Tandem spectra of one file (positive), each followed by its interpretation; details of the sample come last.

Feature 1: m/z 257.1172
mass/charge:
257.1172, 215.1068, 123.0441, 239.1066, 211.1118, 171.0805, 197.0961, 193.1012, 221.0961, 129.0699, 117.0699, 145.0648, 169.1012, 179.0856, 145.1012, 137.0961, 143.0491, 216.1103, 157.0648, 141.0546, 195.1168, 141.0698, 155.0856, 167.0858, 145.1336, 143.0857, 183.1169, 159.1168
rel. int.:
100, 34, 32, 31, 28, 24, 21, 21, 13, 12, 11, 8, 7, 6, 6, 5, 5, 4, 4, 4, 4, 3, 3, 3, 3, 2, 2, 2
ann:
C16H17O3+ precursor, C14H15O2+ (loss of C2H2O), C7H7O2+ (loss of C9H10O), C16H15O2+ (loss of H2O), C15H15O+ (loss of CH2O2), C12H11O+ (loss of C4H6O2), C14H13O+ (loss of C2H4O2), C15H13+ (loss of CH2O2 + H2O), C16H13O+ (loss of 2 H2O), C10H9+ (loss of C6H8O3), C9H9+ (loss of C7H8O3), C10H9O+ (loss of C6H8O2), C13H13+ (loss of C3H4O3), C14H11+ (loss of C2H6O3), C11H13+ (loss of C5H4O3), C9H13O+ (loss of C7H4O2), C10H7O+ (loss of C6H10O2), -, C11H9O+ (loss of C5H8O2), C7H9O3+ (loss of C9H8), C15H15+ (loss of CH2O3), C11H9+ (loss of C5H8O3), C12H11+ (loss of C4H6O3), C13H11+ (loss of C3H6O3), -, C11H11+ (loss of C5H6O3), C14H15+ (loss of C2H2O3), C12H15+ (loss of C4H2O3)
Interpretation: The ion is C16H17O3+. Estimated probability 1.00. RT = 4.2 min

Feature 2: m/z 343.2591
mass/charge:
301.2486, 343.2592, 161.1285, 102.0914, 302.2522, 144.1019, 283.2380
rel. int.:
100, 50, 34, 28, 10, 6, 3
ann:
C16H33N2O3+ (loss of C2H2O), C18H35N2O4+ precursor, C7H17N2O2+ (loss of C11H18O2), C5H12NO+, -, C7H14NO2+ (loss of C11H21NO2), -
Interpretation: C18H35N2O4+; most likely C18H34N2O4 as [M+H]+. No structure assigned. Estimated probability 0.84. RT = 4.3 min

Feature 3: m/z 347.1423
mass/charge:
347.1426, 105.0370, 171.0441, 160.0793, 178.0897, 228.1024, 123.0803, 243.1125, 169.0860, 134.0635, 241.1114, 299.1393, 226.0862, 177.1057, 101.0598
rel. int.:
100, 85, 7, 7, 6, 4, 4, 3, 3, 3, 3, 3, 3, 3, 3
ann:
C18H23N2O3S+ precursor, C4H9OS+, C11H7O2+ (loss of C7H16N2OS), C7H14NOS+ (loss of C11H9NO2), C7H16NO2S+ (loss of C11H7NO), C14H14NO2+ (loss of C4H9NOS), C8H11O+, C14H15N2O2+ (loss of C4H8OS), C9H13O3+ (loss of C9H10N2S), -, -, -, -, -, -
Interpretation: C18H23N2O3S+; most likely C18H22N2O3S as [M+H]+. No structure assigned. Estimated probability 0.77. RT = 4.3 min

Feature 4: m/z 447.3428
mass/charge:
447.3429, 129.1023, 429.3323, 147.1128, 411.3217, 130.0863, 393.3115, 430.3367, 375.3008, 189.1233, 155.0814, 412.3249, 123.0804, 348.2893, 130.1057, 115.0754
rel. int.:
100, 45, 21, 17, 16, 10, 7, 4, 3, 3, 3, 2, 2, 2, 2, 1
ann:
C23H47N2O6+ precursor, C6H13N2O+, C23H45N2O5+ (loss of H2O), C6H15N2O2+, C23H43N2O4+ (loss of 2 H2O), C6H12NO2+, C23H41N2O3+ (loss of 3 H2O), -, C23H39N2O2+ (loss of H8O4), C8H17N2O3+, C7H11N2O2+, -, C8H11O+, C22H38NO2+ (loss of CH9NO4), -, -
Interpretation: Tentative composition C23H47N2O6+. Estimated probability 0.76. RT = 4.3 min

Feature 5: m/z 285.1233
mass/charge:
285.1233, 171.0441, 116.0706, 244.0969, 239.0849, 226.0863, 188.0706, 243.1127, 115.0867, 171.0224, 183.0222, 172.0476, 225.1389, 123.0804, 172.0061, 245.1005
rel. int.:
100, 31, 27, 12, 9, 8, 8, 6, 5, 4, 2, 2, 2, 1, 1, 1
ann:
C16H17N2O3+ precursor, C11H7O2+ (loss of C5H10N2O), C5H10NO2+ (loss of C11H7NO), C14H14NO3+ (loss of C2H3N), -, C14H12NO2+ (loss of C2H5NO), C11H10NO2+ (loss of C5H7NO), C14H15N2O2+ (loss of C2H2O), C5H11N2O+ (loss of C11H6O2), -, -, -, -, C8H11O+ (loss of C8H6N2O2), -, -
Interpretation: The ion is C16H17N2O3+. Estimated probability 0.91. RT = 4.6 min

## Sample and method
Organism: Streptomyces sp.
Instrument: Q Exactive
Study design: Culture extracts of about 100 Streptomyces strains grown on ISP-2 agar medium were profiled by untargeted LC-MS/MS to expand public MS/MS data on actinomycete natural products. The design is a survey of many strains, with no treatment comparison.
Extract: methanol
Medium: ISP-2 agar
Method: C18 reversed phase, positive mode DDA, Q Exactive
Material: culture extract
Time: 14 days
Title: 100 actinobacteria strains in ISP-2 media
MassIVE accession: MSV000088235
